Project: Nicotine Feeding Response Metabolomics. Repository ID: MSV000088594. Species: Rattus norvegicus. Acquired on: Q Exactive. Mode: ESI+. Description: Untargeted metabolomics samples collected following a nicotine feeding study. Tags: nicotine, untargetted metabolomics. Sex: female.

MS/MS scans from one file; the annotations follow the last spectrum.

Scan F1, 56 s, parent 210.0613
111.0079 5 C5H3O3+
129.0186 100 C5H5O4+
130.0220 7
139.0030 22
147.0292 45 C5H7O5+
148.0325 2
157.0134 42 C6H5O5+
158.0168 3
175.0241 11 C6H7O6+
193.0350 2 C6H9O7+
Scan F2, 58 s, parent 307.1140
56.0500 2
59.0497 5 C3H7O+
60.0449 3
74.0604 5 C3H8NO+
86.0602 17 C4H8NO+
86.0965 3
88.0395 15 C3H6NO2+
100.0758 2
102.0551 17 C4H8NO2+
114.0552 16 C5H8NO2+
116.0708 3
128.0709 10 C6H10NO2+
132.0659 68 C5H10NO3+
132.1023 3
133.0693 3
146.0816 29 C6H12NO3+
147.0848 2
160.0607 100 C6H10NO4+
161.0639 7
174.0765 100 C7H12NO4+
175.0799 7
176.0920 3
261.1087 3
307.1136 17 C11H19N2O8+ precursor
Scan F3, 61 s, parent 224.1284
58.0656 11 C3H8N+
60.0813 7 C3H10N+
79.0545 7 C6H7+
84.9598 3
91.0543 3 C7H7+
93.0701 29 C7H9+
94.0734 4
113.9640 5
114.9487 2
119.0493 3 C8H7O+
121.0652 23 C8H9O+
137.9646 3
141.9590 4
155.9749 12
156.9827 2
162.0077 3
164.9209 2
165.0549 43 C9H9O3+
166.0584 4
172.9522 2
174.9937 3
177.9569 6
178.9914 3
180.1026 3 C10H14NO2+
182.9623 3
184.9699 2
200.9731 10
224.1284 100 C12H18NO3+ precursor
Scan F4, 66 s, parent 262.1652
60.0813 13 C3H10N+
66.9372 7
66.9631 6
69.0081 7
70.0657 14 C4H8N+
80.9482 10
85.0286 100 C4H5O2+
87.0323 8
104.9915 7
112.0759 53 C6H10NO+
120.9275 7
130.0505 16 C5H8NO3+
145.0502 31 C6H9O4+
157.0977 23
158.0806 7 C7H12NO3+
162.7975 7
164.9211 18
164.9306 26
175.1083 12
199.1085 9
217.1188 19
255.1080 8
262.1653 94 C12H24NO5+ precursor
Scan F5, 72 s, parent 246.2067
65.0185 5
70.0654 10 C4H8N+
73.8761 5
91.8914 6
106.0866 29 C4H12NO2+
146.1179 50 C7H16NO2+
168.0319 6
207.9114 6
246.2066 100 C13H28NO3+ precursor
Scan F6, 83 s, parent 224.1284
58.0656 12 C3H8N+
60.0813 6 C3H10N+
79.0545 10 C6H7+
91.0543 5 C7H7+
92.0577 2
93.0700 28 C7H9+
113.9639 3
119.0494 2 C8H7O+
121.0651 19 C8H9O+
122.0684 2
137.9647 2
141.9590 4
143.0344 14
155.9749 11
156.9752 2
156.9828 5
159.9459 2
161.0444 3
162.0073 2
165.0550 40 C9H9O3+
166.0584 4
174.9934 2
177.9569 7
179.1263 2
182.9624 3
200.9729 11
201.9742 2
224.1284 100 C12H18NO3+ precursor
Scan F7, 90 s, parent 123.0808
56.9653 22
70.0130 20
79.0182 100 C5H3O+
79.0544 2
80.0347 2
81.0146 6
88.0233 51
90.0197 2
95.0494 3
95.0855 2
96.0445 5
96.0810 5
97.0286 2
100.0245 7
102.0342 2
123.0807 43 C8H11O+ precursor
Scan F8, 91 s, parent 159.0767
55.9349 34
56.0500 13 C3H6N+
60.0449 11 C2H6NO+
72.0811 7 C4H10N+
72.9374 14
74.0604 15 C3H8NO+
86.0602 32 C4H8NO+
88.0394 17 C3H6NO2+
88.9686 7
90.9478 16
102.0552 41 C4H8NO2+
106.9921 6
107.9507 12
113.9640 66
114.0553 23 C5H8NO2+
125.9614 5
128.9511 39
129.0662 100 C5H9N2O2+
130.0503 25 C5H8NO3+
130.0696 6
131.0819 13 C5H11N2O2+
131.9747 23
132.0659 80 C5H10NO3+
135.9459 20
146.9617 18
153.9562 5
154.9905 6
159.0766 82 C6H11N2O3+ precursor
Scan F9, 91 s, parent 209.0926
74.0240 16 C2H4NO2+
88.0394 2 C3H6NO2+
94.0653 100 C6H8N+
95.0685 6
99.0078 11 C4H3O3+
104.0495 3 C7H6N+
118.0654 14 C8H8N+
120.0447 23 C7H6NO+
129.0185 3
132.0448 4 C8H6NO+
136.0762 45 C8H10NO+
137.0797 5
146.0605 63 C9H8NO+
147.0637 7
150.0553 32 C8H8NO2+
151.0586 3
163.0868 9 C9H11N2O+
164.0708 9 C9H10NO2+
174.0554 38 C10H8NO2+
175.0587 5
192.0660 60 C10H10NO3+
193.0696 7
209.0927 4 C10H13N2O3+ precursor
Scan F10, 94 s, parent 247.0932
70.0655 5 C4H8N+
86.0602 6 C4H8NO+
88.0394 8 C3H6NO2+
102.0551 15 C4H8NO2+
114.0553 12 C5H8NO2+
116.0708 11 C5H10NO2+
132.0659 70 C5H10NO3+
133.0692 5
150.9218 3
160.0606 100 C6H10NO4+
161.0641 8
177.9143 2
181.0976 3
188.0797 5
247.0925 15 C9H15N2O6+ precursor
Scan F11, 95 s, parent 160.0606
56.0500 14 C3H6N+
60.0449 12 C2H6NO+
72.0448 4 C3H6NO+
72.0811 3
72.9374 5
74.0604 20 C3H8NO+
84.9599 7
85.0762 2
86.0602 37 C4H8NO+
88.0394 24 C3H6NO2+
90.9477 2
101.0472 3
102.0551 25 C4H8NO2+
113.9640 24
114.0552 32 C5H8NO2+
118.0654 3
129.0662 60
130.0503 18 C5H8NO3+
130.0696 6
131.0536 2
131.0820 6
131.9746 9
132.0659 100 C5H10NO3+
133.0694 5
138.0346 4
160.0607 20 C6H10NO4+ precursor
Scan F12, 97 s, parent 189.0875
56.0500 16 C3H6N+
58.0657 10 C3H8N+
70.0655 4
102.0552 100 C4H8NO2+
103.0585 5
114.0553 4
130.0741 3
132.0659 3
143.0819 8 C6H11N2O2+
160.0607 3
189.0875 19 C7H13N2O4+ precursor

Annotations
F1 (210.0613): Neutral formula C6H8O7 ([M+NH4]+); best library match Citric acid, SMILES O=C(O)CC(O)(CC(=O)O)C(=O)O. (Carboxylic acids and derivatives)
F2 (307.1140): Likely formula C11H18N2O8 ([M+H]+, ion C11H19N2O8+). Likely class: Carboxylic acids and derivatives.
Possible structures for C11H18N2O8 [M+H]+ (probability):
  CC(C(=O)O)N(CCN(CC(=O)O)CC(=O)O)CC(=O)O: 0.14
  COC(=O)CN(CCN(CC(=O)O)CC(=O)O)CC(=O)O (in silico): 0.04
  CC(CN(CC(=O)O)CC(=O)O)N(CC(=O)O)CC(=O)O: 0.03
  not listed: 0.79
F3 (224.1284): The ion is C12H18NO3+.
F4 (262.1652): Lipid: CAR 5:0;O (C12H23NO5, [M+H]+).
F5 (246.2067): The ion is C13H28NO3+.
Possible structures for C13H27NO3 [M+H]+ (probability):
  2-[[bis(2-methoxyethyl)amino]methyl]-2-methylpentanal, CCCC(C)(C=O)CN(CCOC)CCOC: 0.14
  CC(C)(O)CON1C(C)(C)CC(O)CC1(C)C: 0.04
  not listed: 0.82
F6 (224.1284): The ion is C12H18NO3+.
F7 (123.0808): Likely formula C8H10O ([M+H]+, ion C8H11O+).
F8 (159.0767): The ion is C6H11N2O3+.
F9 (209.0926): [M+H]+, C10H12N2O3, Nc1ccccc1C(=O)CC(N)C(=O)O, Kynurenine [level 2]. (Organic oxygen compounds > Organooxygen compounds)
F10 (247.0932): The ion is C9H15N2O6+. Likely class: Carboxylic acids and derivatives.
Possible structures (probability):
  O=C(O)CN(CO)CCN(CC(=O)O)CC(=O)O as [M+H-H2O]+: 0.17
  C=[N+](CCN(CC(=O)O)CC(=O)O)CC(=O)O as [M]+: 0.06
  not listed: 0.77
F11 (160.0606): The ion is C6H10NO4+. May be an in-source fragment.
F12 (189.0875): The ion is C7H13N2O4+. Likely class: Carboxylic acids and derivatives. May be an in-source fragment.
